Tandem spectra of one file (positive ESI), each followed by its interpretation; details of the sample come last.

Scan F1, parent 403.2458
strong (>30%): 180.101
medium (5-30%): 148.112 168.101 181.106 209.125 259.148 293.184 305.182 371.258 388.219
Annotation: Not annotated. RT 3.2 min.

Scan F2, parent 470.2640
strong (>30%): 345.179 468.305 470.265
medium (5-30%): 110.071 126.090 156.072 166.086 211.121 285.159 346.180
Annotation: No confident match or formula. RT 2.8 min.

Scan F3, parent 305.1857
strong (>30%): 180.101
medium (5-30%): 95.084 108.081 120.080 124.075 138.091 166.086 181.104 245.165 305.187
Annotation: Composition C17H25N2O3+; not identified further. RT 2.7 min.

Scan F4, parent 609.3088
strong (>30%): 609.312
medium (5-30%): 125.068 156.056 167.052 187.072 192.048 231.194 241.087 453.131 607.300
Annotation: No annotation. RT 2.6 min.

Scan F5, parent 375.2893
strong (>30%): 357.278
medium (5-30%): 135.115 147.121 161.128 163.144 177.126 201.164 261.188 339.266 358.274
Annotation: Composition C24H39O3+; not identified further. Class: Steroids and steroid derivatives. RT 3.8 min.

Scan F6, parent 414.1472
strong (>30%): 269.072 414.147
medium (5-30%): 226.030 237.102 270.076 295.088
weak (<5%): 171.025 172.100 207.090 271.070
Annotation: Likely formula C21H23N3O4S ([M+H]+, ion C21H24N3O4S+). Class: Benzothiazepines. RT 2.4 min.
Possible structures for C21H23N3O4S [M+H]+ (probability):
  O=C(O)COCCN1CCN(C2=Nc3ccc(O)cc3Sc3ccccc32)CC1 (in silico) (17%)
  not listed (83%)

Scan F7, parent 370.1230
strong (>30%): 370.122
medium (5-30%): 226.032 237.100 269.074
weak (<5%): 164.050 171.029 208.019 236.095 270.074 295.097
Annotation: Likely formula C19H19N3O3S ([M+H]+, ion C19H20N3O3S+). RT 2.3 min.
Possible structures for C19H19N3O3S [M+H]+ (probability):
  O=C(O)CN1CCN(C2=Nc3ccc(O)cc3Sc3ccccc32)CC1 (in silico) (20%)
  not listed (80%)

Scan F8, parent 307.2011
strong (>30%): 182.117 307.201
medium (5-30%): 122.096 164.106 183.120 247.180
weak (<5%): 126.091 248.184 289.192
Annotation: Ion formula probably C17H27N2O3+. RT 3.0 min.

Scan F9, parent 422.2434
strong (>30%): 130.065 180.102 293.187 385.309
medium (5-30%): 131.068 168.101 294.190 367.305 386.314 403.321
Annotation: Likely formula C25H31N3O3 ([M+H]+, ion C25H32N3O3+). RT 3.4 min.

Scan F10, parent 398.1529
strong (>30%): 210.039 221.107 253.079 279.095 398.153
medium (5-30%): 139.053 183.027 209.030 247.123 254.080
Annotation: Likely formula C21H23N3O3S ([M+H]+, ion C21H24N3O3S+). RT 2.8 min.
Possible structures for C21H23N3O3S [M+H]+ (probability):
  O=C(O)COCCN1CCN(C2=Nc3ccccc3Sc3ccccc32)CC1 (45%)
  O=COCOCCN1CCN(C2=Nc3ccccc3Sc3ccccc32)CC1 (5%)
  CC(O)(CN1CCN(C2=Nc3ccccc3Sc3ccccc32)CC1)C(=O)O (in silico) (4%)
  not listed (46%)

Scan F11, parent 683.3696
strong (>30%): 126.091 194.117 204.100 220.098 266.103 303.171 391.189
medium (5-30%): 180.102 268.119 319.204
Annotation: No confident match or formula. RT 3.1 min.

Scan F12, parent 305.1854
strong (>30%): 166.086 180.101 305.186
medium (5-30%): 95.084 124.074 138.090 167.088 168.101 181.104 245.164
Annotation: Composition C17H25N2O3+; not identified further. RT 2.8 min.

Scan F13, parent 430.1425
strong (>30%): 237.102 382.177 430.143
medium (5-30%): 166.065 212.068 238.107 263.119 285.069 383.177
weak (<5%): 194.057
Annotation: Likely formula C21H23N3O5S ([M+H]+, ion C21H24N3O5S+). Class: Benzothiazepines. RT 2.4 min.
Possible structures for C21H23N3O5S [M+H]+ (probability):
  O=C(O)COCCN1CCN(C2=Nc3ccc(O)cc3S(=O)c3ccccc32)CC1 (in silico) (20%)
  not listed (80%)

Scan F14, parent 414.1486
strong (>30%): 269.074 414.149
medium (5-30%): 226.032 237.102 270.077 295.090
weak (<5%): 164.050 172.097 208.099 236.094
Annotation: Likely formula C21H23N3O4S ([M+H]+, ion C21H24N3O4S+). Class: Benzothiazepines. RT 2.3 min.
Possible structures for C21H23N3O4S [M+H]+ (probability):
  O=C(O)COCCN1CCN(C2=Nc3ccc(O)cc3Sc3ccccc32)CC1 (in silico) (17%)
  not listed (83%)

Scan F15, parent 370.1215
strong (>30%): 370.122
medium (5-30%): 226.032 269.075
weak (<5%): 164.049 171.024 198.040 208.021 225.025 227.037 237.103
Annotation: Likely formula C19H19N3O3S ([M+H]+, ion C19H20N3O3S+). Class: Benzothiazepines. RT 2.3 min.
Possible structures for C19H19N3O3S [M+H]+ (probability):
  O=C(O)CN1CCN(C2=Nc3ccc(O)cc3Sc3ccccc32)CC1 (in silico) (20%)
  not listed (80%)

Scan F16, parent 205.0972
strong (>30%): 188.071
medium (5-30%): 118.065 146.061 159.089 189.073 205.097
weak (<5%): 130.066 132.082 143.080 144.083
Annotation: C11H12N2O2, seen as [M+H]+. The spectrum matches Tryptophan, NC(Cc1c[nH]c2ccccc12)C(=O)O (MSI level 2). Could also be O=C(O)CNCc1c[nH]c2ccccc12. RT 0.9 min.

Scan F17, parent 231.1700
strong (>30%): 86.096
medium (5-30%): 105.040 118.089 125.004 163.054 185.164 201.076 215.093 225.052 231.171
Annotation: Likely formula C11H22N2O3 ([M+H]+, ion C11H23N2O3+). RT 0.7 min.

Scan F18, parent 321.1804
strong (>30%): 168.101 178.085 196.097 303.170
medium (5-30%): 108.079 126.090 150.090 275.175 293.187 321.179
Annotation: Likely formula C17H24N2O4 ([M+H]+, ion C17H25N2O4+). RT 2.8 min.

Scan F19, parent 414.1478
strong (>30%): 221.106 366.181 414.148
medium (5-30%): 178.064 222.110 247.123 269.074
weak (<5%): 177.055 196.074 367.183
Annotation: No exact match. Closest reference: Quetiapine Sulfoxide, [O-][S+]1c2ccccc2N=C(N2CCN(CCOCCO)CC2)c2ccccc21 ([M+H]+ 400.1689), shifted by +13.9793 (+O -H2). That gives C21H23N3O4S ([M+H]+). Suggests CH2 oxidized to a carbonyl. The formula is firmer than the structure. RT 2.7 min.

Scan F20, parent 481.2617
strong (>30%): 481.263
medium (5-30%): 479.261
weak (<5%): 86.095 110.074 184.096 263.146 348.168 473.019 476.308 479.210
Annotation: No confident match or formula. RT 2.5 min.

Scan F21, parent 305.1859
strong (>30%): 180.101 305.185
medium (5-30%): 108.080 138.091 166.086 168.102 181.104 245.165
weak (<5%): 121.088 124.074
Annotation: Composition C17H25N2O3+; not identified further. RT 2.7 min.

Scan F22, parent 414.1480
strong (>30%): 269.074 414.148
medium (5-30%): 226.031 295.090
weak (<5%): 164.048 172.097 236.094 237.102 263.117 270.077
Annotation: Likely formula C21H23N3O4S ([M+H]+, ion C21H24N3O4S+). Class: Benzothiazepines. RT 2.4 min.
Possible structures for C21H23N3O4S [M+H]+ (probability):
  O=C(O)COCCN1CCN(C2=Nc3ccc(O)cc3Sc3ccccc32)CC1 (in silico) (17%)
  not listed (83%)

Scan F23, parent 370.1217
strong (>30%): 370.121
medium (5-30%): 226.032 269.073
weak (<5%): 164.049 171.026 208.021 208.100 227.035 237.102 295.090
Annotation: Likely formula C19H19N3O3S ([M+H]+, ion C19H20N3O3S+). Class: Benzothiazepines. RT 2.3 min.
Possible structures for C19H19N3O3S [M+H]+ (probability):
  O=C(O)CN1CCN(C2=Nc3ccc(O)cc3Sc3ccccc32)CC1 (in silico) (20%)
  not listed (80%)

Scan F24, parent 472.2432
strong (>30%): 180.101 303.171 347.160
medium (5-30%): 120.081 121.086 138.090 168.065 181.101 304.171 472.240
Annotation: Unknown. RT 2.8 min.

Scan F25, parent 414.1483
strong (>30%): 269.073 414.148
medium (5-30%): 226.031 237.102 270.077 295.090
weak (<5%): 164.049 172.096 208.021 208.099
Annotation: Likely formula C21H23N3O4S ([M+H]+, ion C21H24N3O4S+). RT 2.3 min.
Possible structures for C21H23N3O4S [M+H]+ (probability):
  O=C(O)COCCN1CCN(C2=Nc3ccc(O)cc3Sc3ccccc32)CC1 (in silico) (17%)
  not listed (83%)

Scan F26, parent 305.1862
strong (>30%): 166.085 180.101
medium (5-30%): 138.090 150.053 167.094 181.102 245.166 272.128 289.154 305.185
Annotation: Composition C17H25N2O3+; not identified further. RT 2.8 min.

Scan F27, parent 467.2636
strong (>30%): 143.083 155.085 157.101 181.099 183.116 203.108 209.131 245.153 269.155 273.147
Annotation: Likely formula C25H38O8 ([M+H]+, ion C25H39O8+). RT 3.2 min.

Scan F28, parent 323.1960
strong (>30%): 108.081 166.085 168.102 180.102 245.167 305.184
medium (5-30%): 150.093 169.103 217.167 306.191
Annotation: Ion formula probably C17H27N2O4+. RT 2.8 min.

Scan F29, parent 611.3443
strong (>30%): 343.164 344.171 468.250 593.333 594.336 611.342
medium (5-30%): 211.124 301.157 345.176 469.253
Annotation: Likely formula C33H46N4O7 ([M+H]+, ion C33H47N4O7+). RT 2.8 min.
Possible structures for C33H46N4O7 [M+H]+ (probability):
  CCC1C(C=C2NC(Cc3[nH]c(CC4NC(=O)C(C(C)O)=C4C)c(C)c3CCC(=O)O)=C(CCC(=O)O)C2C)NC(=O)C1C (6%)
  CC=C1C(O)NC(Cc2[nH]c(C=c3[nH]c(=C(O)C4NC(=O)C(C)C4CC)c(C)c3CCC(=O)O)c(CCC(=O)O)c2C)C1C (6%)
  not listed (88%)

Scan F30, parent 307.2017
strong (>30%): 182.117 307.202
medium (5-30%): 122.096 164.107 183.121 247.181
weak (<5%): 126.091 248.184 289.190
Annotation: Ion formula probably C17H27N2O3+. RT 3.0 min.

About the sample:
Species: Homo sapiens
Mass spectrometer: maXis
Extract: methanol-water (1:1)
Clinical group: liver cirrhosis
Material: feces
Method: reverse phase C18, ESI positive, maXis II
Title: twin study
